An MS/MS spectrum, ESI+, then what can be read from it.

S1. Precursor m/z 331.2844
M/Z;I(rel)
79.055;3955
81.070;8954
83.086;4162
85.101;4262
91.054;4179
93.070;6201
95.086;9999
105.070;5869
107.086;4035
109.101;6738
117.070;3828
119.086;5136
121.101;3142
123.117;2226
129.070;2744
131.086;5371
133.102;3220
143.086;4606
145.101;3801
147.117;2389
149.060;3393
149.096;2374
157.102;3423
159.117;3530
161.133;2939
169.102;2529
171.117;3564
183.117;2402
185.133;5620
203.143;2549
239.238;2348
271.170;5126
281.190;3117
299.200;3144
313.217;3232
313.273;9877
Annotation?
Best ion formula, uncertain: C19H39O4+. Confidence 0.84. Retention 637 s.
Assigned peaks: 79.055: C6H7+ | 81.070: C6H9+ | 83.086: C6H11+ | 85.101: C6H13+ | 91.054: C7H7+ | 93.070: C7H9+ | 95.086: C7H11+ | 105.070: C8H9+ | 107.086: C8H11+ | 109.101: C8H13+ | 117.070: C9H9+ | 119.086: C9H11+ | 121.101: C9H13+ | 123.117: C9H15+ | 131.086: C10H11+ | 133.102: C10H13+ | 145.101: C11H13+ | 147.117: C11H15+ | 149.096: C10H13O+ | 159.117: C12H15+ | 161.133: C12H17+ | 239.238: C16H31O+ (C3H8O3 lost) | 313.273: C19H37O3+ (H2O lost)

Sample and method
Sample origin: Pseudo-nitzschia delicatissima
MS platform: Q-Exactive
Material: culture dissolved organic matter
Extract: unfiltered
Data set: Pseudonitzschia Metabolomes
Tags: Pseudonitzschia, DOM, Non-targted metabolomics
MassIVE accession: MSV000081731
